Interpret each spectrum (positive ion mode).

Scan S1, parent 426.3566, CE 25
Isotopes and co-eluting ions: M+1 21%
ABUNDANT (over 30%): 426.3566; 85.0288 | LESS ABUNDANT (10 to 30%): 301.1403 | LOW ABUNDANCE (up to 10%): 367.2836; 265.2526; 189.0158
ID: Level 3: CAR 18:1 | C25H47NO4 | [M+H]+. Eluted at 2.1 min.
Fragment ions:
  426.3566 C25H48NO4+ (precursor)
  367.2836 C22H39O4+ (C3H9N lost)
  265.2526 C18H33O+
  85.0288 C4H5O2+

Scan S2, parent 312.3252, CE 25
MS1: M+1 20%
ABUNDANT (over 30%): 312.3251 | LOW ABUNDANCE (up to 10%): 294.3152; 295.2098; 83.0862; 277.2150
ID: Composition C20H42NO+; not identified further. Eluted at 2.1 min.
Fragment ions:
  312.3251 C20H42NO+ (precursor)
  294.3152 C20H40N+ (H2O lost)
  83.0862 C6H11+

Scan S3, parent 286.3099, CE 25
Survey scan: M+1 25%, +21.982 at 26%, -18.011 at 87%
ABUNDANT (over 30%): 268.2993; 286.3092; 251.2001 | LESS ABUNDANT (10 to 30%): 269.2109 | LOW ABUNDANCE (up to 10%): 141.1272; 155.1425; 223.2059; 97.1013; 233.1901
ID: C18H40NO+; most likely C18H39NO as [M+H]+. No structure assigned. Eluted at 2.1 min.
Fragment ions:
  286.3092 C18H40NO+ (precursor)
  268.2993 C18H38N+ (H2O lost)
  155.1425 C10H19O+
  141.1272 C9H17O+
  97.1013 C7H13+

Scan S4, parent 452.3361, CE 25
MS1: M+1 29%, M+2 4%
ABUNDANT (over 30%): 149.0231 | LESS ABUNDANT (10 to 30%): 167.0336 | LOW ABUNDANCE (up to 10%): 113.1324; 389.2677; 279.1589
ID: C26H46NO5+; most likely C26H42O5 as [M+NH4]+. No structure assigned. Likely class: Benzene and substituted derivatives. Eluted at 2.1 min.
Fragment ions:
  389.2677 C24H37O4+ (C2H9NO lost)
  279.1589 C16H23O4+
  167.0336 C8H7O4+
  149.0231 C8H5O3+
  113.1324 C8H17+

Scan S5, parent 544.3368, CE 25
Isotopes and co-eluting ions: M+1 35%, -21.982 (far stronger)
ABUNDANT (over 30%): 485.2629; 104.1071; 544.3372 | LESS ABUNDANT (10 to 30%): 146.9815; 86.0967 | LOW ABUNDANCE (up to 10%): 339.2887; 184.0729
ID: LPC 18:1, C26H52NO7P, [M+Na]+ (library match). Compound class: lysophosphatidylcholine. Eluted at 2.1 min.
Fragment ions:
  544.3372 C26H52NNaO7P+ (precursor)
  485.2629 C23H43NaO7P+ (C3H9N lost)
  339.2887 C21H39O3+
  146.9815 C2H5NaO4P+
  104.1071 C5H14NO+
  86.0967 C5H12N+

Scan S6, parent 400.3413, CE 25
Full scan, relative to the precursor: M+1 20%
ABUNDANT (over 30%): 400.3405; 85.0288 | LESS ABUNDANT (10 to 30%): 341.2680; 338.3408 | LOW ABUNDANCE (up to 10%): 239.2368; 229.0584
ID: acylcarnitine; CAR 16:0; C23H45NO4; [M+H]+. The spectrum gives chain length, not branching or attachment site. Eluted at 2.1 min.
Fragment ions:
  400.3405 C23H46NO4+ (precursor)
  341.2680 C20H37O4+ (C3H9N lost)
  239.2368 C16H31O+
  85.0288 C4H5O2+

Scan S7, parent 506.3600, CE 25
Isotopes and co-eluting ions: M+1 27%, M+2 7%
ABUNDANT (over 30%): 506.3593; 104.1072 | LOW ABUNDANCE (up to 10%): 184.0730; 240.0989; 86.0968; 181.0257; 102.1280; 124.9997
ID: [M+H]+ of LPC O-18:2, C26H52NO6P. Eluted at 2.1 min.
Fragment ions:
  506.3593 C26H53NO6P+ (precursor)
  240.0989 C8H19NO5P+
  184.0730 C5H15NO4P+
  181.0257 C5H10O5P+
  124.9997 C2H6O4P+
  104.1072 C5H14NO+
  102.1280 C6H16N+
  86.0968 C5H12N+

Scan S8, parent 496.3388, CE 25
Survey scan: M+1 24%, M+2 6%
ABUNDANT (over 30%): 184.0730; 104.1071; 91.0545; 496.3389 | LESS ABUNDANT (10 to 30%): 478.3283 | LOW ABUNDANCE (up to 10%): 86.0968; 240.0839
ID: Lipid: LPC 16:0 (C24H50NO7P, [M+H]+). Eluted at 2.1 min.
Fragment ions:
  496.3389 C24H51NO7P+ (precursor)
  478.3283 C24H49NO6P+ (H2O lost)
  184.0730 C5H15NO4P+
  104.1071 C5H14NO+
  91.0545 C7H7+
  86.0968 C5H12N+

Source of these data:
Organism: Homo sapiens
Mass spectrometer: ABI Sciex 6600 TripleTOF
Study design: Untargeted metabolomics of wild-type and circLARP2-deficient (CRISPR knockout) PLC hepatocellular carcinoma cells. The study asks how loss of this circular RNA changes cellular metabolism and lipid content.
Genotype: wild type
Strain: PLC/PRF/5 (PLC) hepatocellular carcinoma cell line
Material: Cultured cells
Sample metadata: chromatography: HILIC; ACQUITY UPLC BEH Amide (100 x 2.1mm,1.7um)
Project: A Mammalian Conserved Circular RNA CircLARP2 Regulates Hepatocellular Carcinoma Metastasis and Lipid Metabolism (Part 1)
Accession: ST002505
